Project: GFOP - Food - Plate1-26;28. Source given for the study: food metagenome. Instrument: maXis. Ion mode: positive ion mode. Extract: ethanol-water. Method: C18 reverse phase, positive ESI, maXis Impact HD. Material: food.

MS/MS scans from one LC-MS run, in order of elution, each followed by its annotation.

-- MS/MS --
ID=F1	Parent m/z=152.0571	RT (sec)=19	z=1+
mz[76.077]=7
mz[93.010]=6
mz[107.036]=5 [C4H3N4+ loss of CH3NO]
mz[110.036]=54 [C4H4N3O+ loss of CH2N2]
mz[111.037]=2
mz[128.045]=16
mz[134.046]=10 [C5H4N5+ loss of H2O]
mz[135.030]=100 [C5H3N4O+ loss of NH3]
mz[136.029]=6
mz[152.057]=37 [C5H6N5O+ precursor]
ID: Ion formula C5H6N5O+; adduct and structure open. Estimated probability 1.00.

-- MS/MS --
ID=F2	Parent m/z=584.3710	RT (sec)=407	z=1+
mz[86.097]=7 [C5H12N+]
mz[104.108]=92 [C5H14NO+]
mz[105.111]=6
mz[125.002]=11
mz[184.074]=69
mz[185.074]=6
mz[558.008]=10
mz[584.371]=100 [C31H55NO7P+ precursor]
ID: [M+H]+ of LPC 23:5, C31H54NO7P (rule-based lipid annotation).

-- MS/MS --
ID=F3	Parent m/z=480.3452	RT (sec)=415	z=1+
mz[86.096]=13 [C5H12N+]
mz[104.108]=90 [C5H14NO+]
mz[105.112]=9
mz[125.000]=31 [C2H6O4P+]
mz[166.064]=3
mz[184.074]=100
mz[185.077]=8
mz[199.033]=4
mz[308.295]=6 [C20H38NO+ loss of C4H13O5P]
mz[339.161]=4
mz[339.288]=5
mz[480.344]=83 [C24H51NO6P+ precursor]
ID: Likely formula C24H50NO6P ([M+H]+, ion C24H51NO6P+). Estimated probability 0.96.

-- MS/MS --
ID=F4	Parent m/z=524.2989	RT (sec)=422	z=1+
mz[88.041]=6 [C3H6NO2+]
mz[97.103]=2
mz[98.985]=6 [H4O4P+]
mz[106.052]=3
mz[109.100]=2
mz[121.102]=2 [C9H13+]
mz[135.117]=4
mz[155.012]=13 [C3H8O5P+]
mz[173.022]=12 [C3H10O6P+]
mz[184.075]=12
mz[247.242]=3
mz[260.054]=2
mz[265.253]=7 [C18H33O+]
mz[266.257]=2
mz[339.290]=100 [C21H39O3+ loss of C3H8NO6P]
mz[340.293]=28
mz[341.297]=4
mz[352.286]=12 [C21H38NO3+ loss of C3H9O6P]
mz[353.288]=4
mz[419.258]=2 [C21H40O6P+ loss of C3H7NO3]
ID: Tentative: LPS 18:1 (C24H46NO9P, [M+H]+).

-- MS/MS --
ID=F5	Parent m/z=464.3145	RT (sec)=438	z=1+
mz[84.081]=2
mz[98.986]=2
mz[155.011]=8 [C3H8O5P+]
mz[292.301]=100 [C20H38N+ loss of C3H9O6P]
mz[293.304]=25
mz[310.311]=25 [C20H40NO+ loss of C3H7O5P]
mz[311.316]=7
mz[390.277]=7 [C20H41NO4P+ loss of C3H6O2]
mz[391.284]=2
mz[446.303]=6 [C23H45NO5P+ loss of H2O]
mz[464.314]=14 [C23H47NO6P+ precursor]
ID: Likely formula C23H46NO6P ([M+H]+, ion C23H47NO6P+). Estimated probability 0.99.
Ranked candidates for C23H46NO6P [M+H]+: CCCCCC=CCC=CCCCCCCCCNCCOP(=O)(O)OCC(O)CO (in silico) (0.14); other (0.86)

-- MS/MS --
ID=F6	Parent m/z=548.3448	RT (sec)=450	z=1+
mz[95.087]=4 [C7H11+]
mz[97.102]=3
mz[109.107]=3
mz[121.102]=2
mz[135.115]=3
mz[149.133]=3
mz[152.057]=100 [C5H6N5O+]
mz[153.057]=5
mz[184.073]=3
mz[195.003]=2
mz[247.245]=7
mz[265.253]=23
mz[266.252]=4
mz[341.307]=5 [C21H41O3+]
mz[349.276]=4 [C22H37O3+ loss of C6H9N5O3]
mz[397.295]=16 [C23H41O5+ loss of C5H5N5O]
mz[398.308]=5 [C26H40NO2+ loss of C2H6N4O4]
mz[461.266]=8 [C25H37N2O6+ loss of C3H9N3]
mz[462.267]=4
ID: Likely formula C28H45N5O6 ([M+H]+, ion C28H46N5O6+). Class: Purine nucleosides. Estimated probability 0.97.
Ranked candidates for C28H45N5O6 [M+H]+: CCCCCCCCC=CCCCCCCCC(=O)Nc1nc2c(ncn2C2OC(CO)C(O)C2O)c(=O)[nH]1 (in silico) (0.20); other (0.80)

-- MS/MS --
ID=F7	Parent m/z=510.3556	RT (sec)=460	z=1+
mz[97.103]=5
mz[168.080]=6 [C5H15NO3P+]
mz[338.341]=6
mz[341.178]=14
mz[367.324]=5
mz[369.337]=100 [C23H45O3+ loss of C2H8NO4P]
mz[370.341]=31
mz[507.330]=61
mz[508.334]=31
mz[510.351]=6
ID: LPE 20:0, C25H52NO7P, [M+H]+; lysophosphatidylethanolamine by its class-specific fragments.

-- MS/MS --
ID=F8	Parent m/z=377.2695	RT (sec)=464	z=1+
mz[93.069]=28 [C7H9+]
mz[105.070]=37 [C8H9+]
mz[117.070]=47 [C9H9+]
mz[119.087]=75 [C9H11+]
mz[121.101]=40 [C9H13+]
mz[129.070]=33 [C10H9+]
mz[131.086]=82 [C10H11+]
mz[133.101]=65 [C10H13+]
mz[135.117]=39 [C10H15+]
mz[145.102]=63 [C11H13+]
mz[147.117]=58 [C11H15+]
mz[157.101]=40 [C12H13+]
mz[159.117]=60 [C12H15+]
mz[161.132]=51 [C12H17+]
mz[169.102]=29 [C13H13+]
mz[171.116]=42
mz[173.132]=58
mz[175.148]=39 [C13H19+]
mz[183.117]=41 [C14H15+ loss of C9H22O4]
mz[185.134]=40 [C14H17+ loss of C9H20O4]
mz[187.148]=50 [C14H19+ loss of C9H18O4]
mz[199.148]=31 [C15H19+ loss of C8H18O4]
mz[201.165]=67 [C15H21+ loss of C8H16O4]
mz[211.150]=29
mz[225.164]=31
mz[267.211]=93 [C20H27+ loss of C3H10O4]
mz[285.222]=100 [C20H29O+ loss of C3H8O3]
mz[377.268]=29 [C23H37O4+ precursor]
ID: Likely formula C23H36O4 ([M+H]+, ion C23H37O4+). Estimated probability 0.97.

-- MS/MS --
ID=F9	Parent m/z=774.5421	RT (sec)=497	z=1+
mz[93.073]=3
mz[119.086]=6 [C9H11+]
mz[133.101]=4
mz[135.118]=4 [C10H15+]
mz[147.118]=3
mz[161.134]=5 [C12H17+]
mz[184.074]=53
mz[185.080]=3
mz[287.272]=4
mz[292.301]=9 [C20H38N+]
mz[293.304]=3
mz[305.281]=4
mz[306.285]=3
mz[310.311]=3
mz[354.284]=4
mz[385.275]=100 [C25H37O3+]
mz[386.278]=32
mz[387.280]=5
mz[390.275]=19
mz[391.279]=6
mz[464.281]=3
mz[464.326]=3
mz[605.553]=3
mz[633.520]=12
mz[634.530]=6
mz[635.513]=3
mz[772.524]=3
mz[774.531]=3
ID: Ion formula C45H77NO7P+; adduct and structure open. Estimated probability 1.00.

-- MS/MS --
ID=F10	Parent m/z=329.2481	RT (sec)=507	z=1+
mz[81.071]=21 [C6H9+]
mz[91.055]=43 [C7H7+]
mz[93.071]=41 [C7H9+]
mz[95.086]=31 [C7H11+]
mz[105.070]=53 [C8H9+]
mz[107.087]=50 [C8H11+]
mz[109.101]=29 [C8H13+]
mz[117.071]=53 [C9H9+]
mz[119.085]=82 [C9H11+]
mz[121.102]=50 [C9H13+]
mz[129.070]=23 [C10H9+]
mz[131.086]=99 [C10H11+ loss of C12H22O2]
mz[133.102]=100 [C10H13+ loss of C12H20O2]
mz[135.116]=44 [C10H15+ loss of C12H18O2]
mz[143.086]=30 [C11H11+ loss of C11H22O2]
mz[145.101]=88 [C11H13+ loss of C11H20O2]
mz[147.118]=71 [C11H15+ loss of C11H18O2]
mz[149.132]=25 [C11H17+ loss of C11H16O2]
mz[157.102]=31 [C12H13+ loss of C10H20O2]
mz[159.118]=66 [C12H15+ loss of C10H18O2]
mz[161.133]=56 [C12H17+ loss of C10H16O2]
mz[171.117]=22 [C13H15+ loss of C9H18O2]
mz[173.133]=55 [C13H17+ loss of C9H16O2]
mz[175.148]=38 [C13H19+ loss of C9H14O2]
mz[187.149]=34 [C14H19+ loss of C8H14O2]
mz[201.164]=33 [C15H21+ loss of C7H12O2]
mz[215.180]=28 [C16H23+ loss of C6H10O2]
mz[329.249]=90 [C22H33O2+ precursor]
ID: Ion formula C22H33O2+; adduct and structure open. Estimated probability 1.00.

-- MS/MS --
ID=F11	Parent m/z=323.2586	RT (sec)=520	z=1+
mz[81.073]=4
mz[93.071]=8 [C7H9+]
mz[95.085]=10 [C7H11+]
mz[97.066]=5
mz[107.087]=10
mz[109.065]=5 [C7H9O+]
mz[109.102]=8 [C8H13+]
mz[119.086]=6 [C9H11+]
mz[121.102]=10 [C9H13+]
mz[123.080]=9 [C8H11O+]
mz[123.117]=10 [C9H15+]
mz[125.098]=5 [C8H13O+ loss of C12H22O2]
mz[133.101]=6 [C10H13+ loss of C10H22O3]
mz[135.118]=19 [C10H15+ loss of C10H20O3]
mz[137.098]=9
mz[137.132]=6
mz[139.112]=21 [C9H15O+ loss of C11H20O2]
mz[147.118]=5 [C11H15+ loss of C9H20O3]
mz[149.132]=8 [C11H17+ loss of C9H18O3]
mz[151.113]=17 [C10H15O+ loss of C10H20O2]
mz[151.147]=4
mz[165.127]=4 [C11H17O+ loss of C9H18O2]
mz[277.254]=11 [C19H33O+ loss of CH2O2]
mz[281.212]=4
mz[287.239]=4
mz[305.248]=44 [C20H33O2+ loss of H2O]
mz[306.250]=8
mz[323.258]=100 [C20H35O3+ precursor]
ID: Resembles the [M+H]+ spectrum of 6-Oxocativic acid (CC1=CC(=O)C2C(C)(C)CCCC2(C)C1CCC(C)CC(=O)O, m/z 321.2424); the precursor differs by +H2. That gives C20H34O3 ([M+H]+). Treat the relationship as a lead only.

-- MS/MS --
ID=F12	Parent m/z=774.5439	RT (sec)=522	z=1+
mz[81.068]=2
mz[95.087]=5 [C7H11+]
mz[107.085]=3
mz[109.102]=3
mz[119.087]=3
mz[121.102]=5 [C9H13+]
mz[133.104]=2
mz[135.120]=2
mz[145.100]=2
mz[171.118]=2
mz[184.073]=62
mz[185.074]=4
mz[195.007]=2
mz[199.150]=2
mz[292.301]=8 [C20H38N+]
mz[305.285]=5 [C21H37O+]
mz[354.284]=2
mz[385.274]=100
mz[386.277]=26
mz[387.279]=3
mz[390.278]=16 [C20H41NO4P+]
mz[391.280]=4
mz[633.523]=12
mz[634.533]=7
mz[637.522]=3
mz[774.548]=4 [C45H77NO7P+ precursor]
ID: Ion formula C45H77NO7P+; adduct and structure open. Estimated probability 1.00.

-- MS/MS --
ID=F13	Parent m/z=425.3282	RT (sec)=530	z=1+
mz[95.086]=4 [C7H11+]
mz[107.086]=11 [C8H11+]
mz[121.102]=4 [C9H13+]
mz[123.078]=6
mz[165.122]=3
mz[167.141]=5
mz[179.145]=26 [C12H19O+]
mz[180.148]=3
mz[184.075]=6
mz[193.160]=3
mz[277.217]=10 [C18H29O2+ loss of C7H16O3]
mz[278.225]=4
mz[305.288]=7
mz[333.279]=100 [C22H37O2+ loss of C3H8O3]
mz[334.283]=24
mz[335.287]=3
mz[351.295]=5
mz[425.328]=37 [C25H45O5+ precursor]
ID: Likely formula C25H44O5 ([M+H]+, ion C25H45O5+). Class: Fatty Acyls. Estimated probability 0.97.
Ranked candidates for C25H44O5 [M+H]+: CCCCCc1oc(CCCCCCCCCCC(=O)OCC(O)CO)c(C)c1C (in silico) (0.16); CCCCCc1oc(CCCCCCCCCCC(=O)OC(CO)CO)c(C)c1C (in silico) (0.05); other (0.79)

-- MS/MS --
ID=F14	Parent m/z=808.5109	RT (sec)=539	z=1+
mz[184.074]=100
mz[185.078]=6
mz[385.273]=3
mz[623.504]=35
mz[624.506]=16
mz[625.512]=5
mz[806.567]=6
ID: PS 38:6, C44H74NO10P, [M+H]+; phosphatidylserine by its class-specific fragments. Only the total of carbons and double bonds is known.

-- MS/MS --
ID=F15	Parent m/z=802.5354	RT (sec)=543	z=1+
mz[86.097]=8 [C5H12N+]
mz[146.982]=58 [C2H5NaO4P+]
mz[164.993]=4 [C2H7NaO5P+]
mz[184.074]=70
mz[185.077]=3
mz[313.275]=8 [C19H37O3+]
mz[441.239]=2
mz[487.222]=6
mz[597.490]=19
mz[598.493]=9
mz[599.495]=2
mz[619.470]=98
mz[620.473]=42
mz[621.475]=10
mz[743.463]=75 [C41H69NaO8P+ loss of C3H9N]
mz[744.466]=38
mz[745.470]=8
mz[802.536]=100 [C44H78NNaO8P+ precursor]
ID: Lipid PC 36:5 (C44H78NO8P, [M+Na]+); chains and positions are not fixed. Estimated probability 0.96.

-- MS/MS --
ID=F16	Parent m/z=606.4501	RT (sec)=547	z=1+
mz[104.108]=19 [C5H14NO+]
mz[125.002]=8
mz[184.074]=100
mz[185.079]=9
mz[258.111]=5 [C8H21NO6P+]
mz[588.429]=9
mz[606.448]=49 [C32H65NO7P+ precursor]
ID: lysophosphatidylcholine; LPC 24:1; C32H64NO7P; [M+H]+.

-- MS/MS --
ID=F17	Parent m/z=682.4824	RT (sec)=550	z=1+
mz[86.098]=3
mz[104.108]=19 [C5H14NO+]
mz[105.111]=3
mz[124.999]=3
mz[184.074]=100
mz[185.080]=5
mz[258.109]=3
mz[664.474]=6 [C38H67NO6P+ loss of H2O]
mz[665.474]=2
mz[680.598]=10
mz[682.480]=38 [C38H69NO7P+ precursor]
ID: ether phosphatidylcholine; PC O-30:5; C38H68NO7P; [M+H]+.

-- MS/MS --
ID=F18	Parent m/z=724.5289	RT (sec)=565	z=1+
mz[93.073]=4
mz[95.085]=7 [C7H11+]
mz[121.101]=5 [C9H13+]
mz[123.117]=3
mz[133.099]=4
mz[135.117]=5 [C10H15+]
mz[145.102]=4 [C11H13+]
mz[147.119]=4
mz[171.119]=6
mz[175.151]=4
mz[184.074]=27
mz[203.175]=7
mz[266.283]=8
mz[269.223]=4
mz[279.269]=12 [C19H35O+]
mz[280.271]=4
mz[284.296]=5 [C18H38NO+]
mz[287.242]=5
mz[330.276]=6
mz[361.275]=100 [C23H37O3+]
mz[362.279]=28
mz[364.265]=23 [C25H34NO+]
mz[365.270]=5
mz[542.495]=4
mz[543.505]=3
mz[583.510]=13 [C39H67O3+ loss of C2H8NO4P]
mz[584.517]=9 [C35H71NO3P+ loss of C6H4O4]
mz[666.480]=4
ID: Ion formula C41H75NO7P+; adduct and structure open. Estimated probability 1.00.

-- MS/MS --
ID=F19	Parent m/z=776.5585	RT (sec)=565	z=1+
mz[97.102]=2
mz[111.118]=3
mz[184.074]=100
mz[185.077]=4
mz[354.280]=4
mz[385.274]=27
mz[386.277]=7
mz[390.279]=4
mz[633.520]=2
mz[635.540]=26
mz[636.544]=12
mz[637.535]=6 [C39H74O4P+ loss of C6H5NO3]
mz[638.533]=2
ID: Ion formula C45H79NO7P+; adduct and structure open. Estimated probability 0.98.

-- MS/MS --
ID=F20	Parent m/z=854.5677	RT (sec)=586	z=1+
mz[86.098]=6 [C5H12N+]
mz[91.054]=3
mz[146.981]=29
mz[184.034]=3
mz[184.074]=100
mz[185.075]=6
mz[265.254]=3
mz[467.254]=3
mz[504.347]=3
mz[513.240]=4 [C27H39NaO6P+]
mz[649.516]=13
mz[650.515]=7
mz[668.564]=5
mz[671.407]=3
mz[671.500]=71
mz[672.502]=35
mz[673.509]=7
mz[673.654]=2
mz[674.504]=2
mz[795.491]=51
mz[796.497]=29
mz[797.499]=9
mz[851.537]=3
mz[851.623]=4
mz[851.713]=4
mz[852.614]=3
mz[852.708]=4
mz[854.567]=76 [C48H82NNaO8P+ precursor]
ID: Ion formula C48H82NNaO8P+; adduct and structure open. Class: Glycerophospholipids. Estimated probability 0.97.
